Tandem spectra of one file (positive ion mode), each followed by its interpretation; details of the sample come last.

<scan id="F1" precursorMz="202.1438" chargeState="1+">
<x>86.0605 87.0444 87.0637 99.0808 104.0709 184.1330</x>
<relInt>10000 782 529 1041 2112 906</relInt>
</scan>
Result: Level 2: GABA-C6:0 | C10H19NO3 | [M+H]+ | C(CC)CCC(=O)NCCCC(=O)O. Retention 156 s.
Annotated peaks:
m/z 104.0709 C4H10NO2+ (piece *NCCCC(=O)O)
m/z 99.0808 C6H11O+ (piece *C(=O)CCCCC)
m/z 87.0444 C4H7O2+ (piece *CCCC(=O)O)
m/z 86.0605 C4H8NO+

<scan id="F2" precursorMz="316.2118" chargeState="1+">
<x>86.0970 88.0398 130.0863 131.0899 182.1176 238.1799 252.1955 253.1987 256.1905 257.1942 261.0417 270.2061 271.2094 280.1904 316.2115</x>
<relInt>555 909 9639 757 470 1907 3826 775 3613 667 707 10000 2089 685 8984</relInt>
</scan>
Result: C16H30NO5+; most likely C16H29NO5 as [M+H]+. No structure assigned. Retention 156 s.
Annotated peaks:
m/z 316.2115 C16H30NO5+ (precursor)
m/z 280.1904 C16H26NO3+ loss of 2 H2O
m/z 270.2061 C15H28NO3+ loss of CH2O2
m/z 256.1905 C14H26NO3+ loss of C2H4O2
m/z 252.1955 C15H26NO2+ loss of CH2O2 + H2O
m/z 238.1799 C14H24NO2+ loss of C2H6O3
m/z 182.1176 C10H16NO2+
m/z 130.0863 C6H12NO2+
m/z 88.0398 C3H6NO2+
m/z 86.0970 C5H12N+

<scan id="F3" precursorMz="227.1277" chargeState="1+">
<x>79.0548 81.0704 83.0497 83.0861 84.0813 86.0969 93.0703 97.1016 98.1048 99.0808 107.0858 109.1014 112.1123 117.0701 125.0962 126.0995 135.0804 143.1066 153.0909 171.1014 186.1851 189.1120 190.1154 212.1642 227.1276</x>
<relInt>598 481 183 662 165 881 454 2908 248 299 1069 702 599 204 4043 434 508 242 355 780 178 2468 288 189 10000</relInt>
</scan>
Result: Formula only (level 4): ion C12H19O4+; adduct uncertain. Retention 157 s.
Annotated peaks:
m/z 227.1276 C12H19O4+ (precursor)
m/z 189.1120 C9H17O4+ loss of C3H2
m/z 171.1014 C9H15O3+ loss of C3H4O
m/z 153.0909 C9H13O2+ loss of C3H6O2
m/z 143.1066 C8H15O2+ loss of C4H4O2
m/z 135.0804 C9H11O+ loss of C3H8O3
m/z 117.0701 C9H9+
m/z 109.1014 C8H13+
m/z 107.0858 C8H11+
m/z 99.0808 C6H11O+
m/z 97.1016 C7H13+
m/z 93.0703 C7H9+
m/z 83.0861 C6H11+
m/z 83.0497 C5H7O+
m/z 81.0704 C6H9+
m/z 79.0548 C6H7+

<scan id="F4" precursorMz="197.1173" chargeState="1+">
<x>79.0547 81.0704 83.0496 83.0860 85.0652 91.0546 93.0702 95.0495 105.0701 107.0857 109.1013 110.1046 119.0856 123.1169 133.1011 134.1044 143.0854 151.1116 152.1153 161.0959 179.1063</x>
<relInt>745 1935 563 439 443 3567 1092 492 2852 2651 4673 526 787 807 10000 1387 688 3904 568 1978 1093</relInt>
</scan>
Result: Ion formula C11H17O3+; adduct and structure open. Retention 160 s.
Annotated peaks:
m/z 179.1063 C11H15O2+ loss of H2O
m/z 161.0959 C11H13O+ loss of 2 H2O
m/z 151.1116 C10H15O+ loss of CH2O2
m/z 143.0854 C11H11+ loss of 3 H2O
m/z 123.1169 C9H15+ loss of C2H2O3
m/z 119.0856 C9H11+ loss of C2H6O3
m/z 109.1013 C8H13+ loss of C3H4O3
m/z 107.0857 C8H11+ loss of C3H6O3
m/z 105.0701 C8H9+ loss of C3H8O3
m/z 95.0495 C6H7O+
m/z 93.0702 C7H9+
m/z 91.0546 C7H7+
m/z 85.0652 C5H9O+
m/z 83.0860 C6H11+
m/z 83.0496 C5H7O+
m/z 81.0704 C6H9+
m/z 79.0547 C6H7+

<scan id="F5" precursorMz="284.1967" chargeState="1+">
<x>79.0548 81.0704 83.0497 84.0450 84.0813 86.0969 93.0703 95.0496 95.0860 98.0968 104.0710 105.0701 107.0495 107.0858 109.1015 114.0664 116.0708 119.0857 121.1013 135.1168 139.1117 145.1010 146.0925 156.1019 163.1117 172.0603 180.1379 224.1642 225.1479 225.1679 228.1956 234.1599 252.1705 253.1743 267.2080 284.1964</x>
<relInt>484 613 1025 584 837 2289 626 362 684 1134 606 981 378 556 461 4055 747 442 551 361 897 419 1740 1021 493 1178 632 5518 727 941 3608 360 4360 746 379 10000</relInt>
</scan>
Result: C14H26N3O3+; most likely C14H25N3O3 as [M+H]+. No structure assigned. Retention 160 s.
Annotated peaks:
m/z 284.1964 C14H26N3O3+ (precursor)
m/z 252.1705 C13H22N3O2+ loss of CH4O
m/z 234.1599 C13H20N3O+ loss of CH6O2
m/z 228.1956 C13H26NO2+ loss of CN2O
m/z 224.1642 C13H22NO2+ loss of CH4N2O
m/z 180.1379 C11H18NO+
m/z 163.1117 C11H15O+
m/z 156.1019 C8H14NO2+
m/z 146.0925 C5H12N3O2+
m/z 145.1010 C11H13+
m/z 139.1117 C9H15O+
m/z 135.1168 C10H15+
m/z 119.0857 C9H11+
m/z 114.0664 C4H8N3O+
m/z 109.1015 C8H13+
m/z 107.0858 C8H11+
m/z 107.0495 C7H7O+
m/z 105.0701 C8H9+
m/z 104.0710 C4H10NO2+
m/z 98.0968 C6H12N+
m/z 95.0860 C7H11+
m/z 95.0496 C6H7O+
m/z 93.0703 C7H9+
m/z 86.0969 C5H12N+
m/z 84.0813 C5H10N+
m/z 84.0450 C4H6NO+
m/z 83.0497 C5H7O+
m/z 81.0704 C6H9+
m/z 79.0548 C6H7+

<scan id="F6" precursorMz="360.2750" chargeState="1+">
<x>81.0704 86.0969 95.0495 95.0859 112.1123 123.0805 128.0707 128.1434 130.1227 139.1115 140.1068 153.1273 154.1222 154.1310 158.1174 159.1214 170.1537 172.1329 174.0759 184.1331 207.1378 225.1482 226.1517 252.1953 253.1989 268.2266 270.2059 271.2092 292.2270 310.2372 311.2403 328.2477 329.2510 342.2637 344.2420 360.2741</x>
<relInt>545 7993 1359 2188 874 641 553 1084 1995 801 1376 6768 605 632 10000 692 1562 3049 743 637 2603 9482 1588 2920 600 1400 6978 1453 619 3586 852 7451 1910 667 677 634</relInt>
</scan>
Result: Ion formula probably C19H38NO5+. Retention 161 s.
Annotated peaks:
m/z 360.2741 C19H38NO5+ (precursor)
m/z 342.2637 C19H36NO4+ loss of H2O
m/z 328.2477 C18H34NO4+ loss of CH4O
m/z 310.2372 C18H32NO3+ loss of CH6O2
m/z 292.2270 C18H30NO2+ loss of CH8O3
m/z 270.2059 C15H28NO3+ loss of C4H10O2
m/z 268.2266 C16H30NO2+ loss of C3H8O3
m/z 184.1331 C10H18NO2+
m/z 174.0759 C7H12NO4+
m/z 172.1329 C9H18NO2+
m/z 170.1537 C10H20NO+
m/z 158.1174 C8H16NO2+
m/z 154.1222 C9H16NO+
m/z 153.1273 C10H17O+
m/z 140.1068 C8H14NO+
m/z 139.1115 C9H15O+
m/z 130.1227 C7H16NO+
m/z 128.1434 C8H18N+
m/z 128.0707 C6H10NO2+
m/z 123.0805 C8H11O+
m/z 112.1123 C7H14N+
m/z 95.0859 C7H11+
m/z 95.0495 C6H7O+
m/z 86.0969 C5H12N+
m/z 81.0704 C6H9+

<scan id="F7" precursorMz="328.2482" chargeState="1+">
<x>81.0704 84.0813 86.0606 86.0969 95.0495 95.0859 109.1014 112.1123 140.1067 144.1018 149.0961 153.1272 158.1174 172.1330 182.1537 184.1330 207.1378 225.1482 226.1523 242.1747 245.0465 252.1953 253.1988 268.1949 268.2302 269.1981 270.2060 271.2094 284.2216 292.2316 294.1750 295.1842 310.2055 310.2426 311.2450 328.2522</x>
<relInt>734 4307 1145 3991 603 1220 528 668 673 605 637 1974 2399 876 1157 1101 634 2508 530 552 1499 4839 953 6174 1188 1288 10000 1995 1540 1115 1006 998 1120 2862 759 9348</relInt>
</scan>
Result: Ion formula C18H34NO4+; adduct and structure open. Retention 161 s.
Annotated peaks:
m/z 328.2522 C18H34NO4+ (precursor)
m/z 284.2216 C16H30NO3+ loss of C2H4O
m/z 270.2060 C15H28NO3+ loss of C3H6O
m/z 252.1953 C15H26NO2+ loss of C3H8O2
m/z 242.1747 C13H24NO3+ loss of C5H10O
m/z 225.1482 C13H21O3+
m/z 184.1330 C10H18NO2+
m/z 182.1537 C11H20NO+
m/z 172.1330 C9H18NO2+
m/z 158.1174 C8H16NO2+
m/z 153.1272 C10H17O+
m/z 149.0961 C10H13O+
m/z 144.1018 C7H14NO2+
m/z 140.1067 C8H14NO+
m/z 112.1123 C7H14N+
m/z 109.1014 C8H13+
m/z 95.0859 C7H11+
m/z 95.0495 C6H7O+
m/z 86.0969 C5H12N+
m/z 86.0606 C4H8NO+
m/z 84.0813 C5H10N+
m/z 81.0704 C6H9+

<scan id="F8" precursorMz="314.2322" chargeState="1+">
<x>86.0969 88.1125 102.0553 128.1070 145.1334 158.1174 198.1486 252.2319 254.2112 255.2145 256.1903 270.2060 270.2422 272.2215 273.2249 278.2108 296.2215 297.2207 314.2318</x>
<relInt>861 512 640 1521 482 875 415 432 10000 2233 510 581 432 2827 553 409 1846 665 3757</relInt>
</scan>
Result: Ion formula C17H32NO4+; adduct and structure open. Retention 162 s.
Annotated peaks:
m/z 314.2318 C17H32NO4+ (precursor)
m/z 296.2215 C17H30NO3+ loss of H2O
m/z 278.2108 C17H28NO2+ loss of 2 H2O
m/z 272.2215 C15H30NO3+ loss of C2H2O
m/z 270.2422 C16H32NO2+ loss of CO2
m/z 270.2060 C15H28NO3+ loss of C2H4O
m/z 256.1903 C14H26NO3+ loss of C3H6O
m/z 254.2112 C15H28NO2+ loss of C2H4O2
m/z 252.2319 C16H30NO+ loss of CH2O3
m/z 198.1486 C11H20NO2+
m/z 158.1174 C8H16NO2+
m/z 128.1070 C7H14NO+
m/z 102.0553 C4H8NO2+
m/z 88.1125 C5H14N+
m/z 86.0969 C5H12N+

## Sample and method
Source given for the study: Homo sapiens
Acquired on: Q Exactive
Preparation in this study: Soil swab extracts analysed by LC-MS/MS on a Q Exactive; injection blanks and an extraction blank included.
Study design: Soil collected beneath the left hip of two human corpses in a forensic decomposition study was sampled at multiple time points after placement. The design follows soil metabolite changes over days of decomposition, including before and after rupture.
Treatment: corpse decomposition
Time: 14 days since placement
Setting: pine forest
Material: soil beneath corpse left hip
Health: post rupture
Study: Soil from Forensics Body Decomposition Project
